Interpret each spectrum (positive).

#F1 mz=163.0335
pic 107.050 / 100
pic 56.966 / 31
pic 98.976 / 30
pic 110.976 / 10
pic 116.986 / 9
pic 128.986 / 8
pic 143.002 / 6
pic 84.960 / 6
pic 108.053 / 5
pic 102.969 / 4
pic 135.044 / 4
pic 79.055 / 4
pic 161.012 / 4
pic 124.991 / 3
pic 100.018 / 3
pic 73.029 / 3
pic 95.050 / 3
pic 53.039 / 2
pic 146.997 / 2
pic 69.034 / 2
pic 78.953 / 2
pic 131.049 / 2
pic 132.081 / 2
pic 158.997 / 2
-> No annotation. Energy setting: 27.5.

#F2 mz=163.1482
pic 121.101 / 100 C9H13+ (C3H6 lost)
pic 93.070 / 97 C7H9+ (C5H10 lost)
pic 79.055 / 91 C6H7+ (C6H12 lost)
pic 107.086 / 83 C8H11+ (C4H8 lost)
pic 163.148 / 67 C12H19+ (precursor)
pic 95.086 / 66 C7H11+ (C5H8 lost)
pic 81.071 / 65 C6H9+ (C6H10 lost)
pic 67.055 / 43 C5H7+ (C7H12 lost)
pic 131.049 / 42
pic 103.055 / 37
pic 135.044 / 31
pic 133.029 / 29
pic 91.055 / 22 C7H7+ (C5H12 lost)
pic 69.071 / 17 C5H9+ (C7H10 lost)
pic 55.055 / 16 C4H7+ (C8H12 lost)
pic 135.117 / 15 C10H15+ (C2H4 lost)
pic 95.050 / 14
pic 53.040 / 12 C4H5+ (C8H14 lost)
pic 61.029 / 10
pic 83.086 / 10 C6H11+ (C6H8 lost)
pic 105.070 / 8 C8H9+ (C4H10 lost)
pic 105.045 / 8
pic 145.101 / 7
pic 107.050 / 7
pic 105.034 / 6
pic 85.029 / 6
pic 119.086 / 6 C9H11+ (C3H8 lost)
pic 77.039 / 5 C6H5+ (C6H14 lost)
pic 130.066 / 4
pic 57.071 / 4
pic 73.029 / 4
pic 92.026 / 4
pic 109.102 / 4
pic 132.081 / 4
pic 135.081 / 3
pic 117.070 / 3
-> Ion formula C12H19+; adduct and structure open. Energy setting: 27.5.

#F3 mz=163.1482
pic 121.102 / 100 C9H13+ (C3H6 lost)
pic 79.055 / 95 C6H7+ (C6H12 lost)
pic 93.071 / 87 C7H9+ (C5H10 lost)
pic 107.086 / 78 C8H11+ (C4H8 lost)
pic 163.148 / 74 C12H19+ (precursor)
pic 81.071 / 64 C6H9+ (C6H10 lost)
pic 95.086 / 57 C7H11+ (C5H8 lost)
pic 135.044 / 56
pic 133.029 / 47
pic 67.055 / 38 C5H7+ (C7H12 lost)
pic 91.055 / 25 C7H7+ (C5H12 lost)
pic 53.040 / 23 C4H5+ (C8H14 lost)
pic 95.050 / 22
pic 69.071 / 18 C5H9+ (C7H10 lost)
pic 55.055 / 14 C4H7+ (C8H12 lost)
pic 105.034 / 12
pic 105.045 / 12
pic 107.050 / 11
pic 131.049 / 11
pic 135.117 / 11 C10H15+ (C2H4 lost)
pic 103.055 / 9
pic 132.081 / 9
pic 105.070 / 9 C8H9+ (C4H10 lost)
pic 83.086 / 8 C6H11+ (C6H8 lost)
pic 92.026 / 8
pic 130.065 / 7
pic 119.086 / 6 C9H11+ (C3H8 lost)
pic 77.039 / 6 C6H5+ (C6H14 lost)
pic 117.070 / 5
pic 81.034 / 4
pic 51.024 / 4
pic 109.101 / 4
pic 135.081 / 4
pic 65.039 / 4
pic 97.102 / 3
pic 119.050 / 3
-> Ion formula C12H19+; adduct and structure open. Energy setting: 27.5.

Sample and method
Species named by the depositors: Arundina graminifolia
Acquired on: Q Exactive
Data set: Reference metabolome of Arundina graminifolia, several tissues, redundant spectra removed
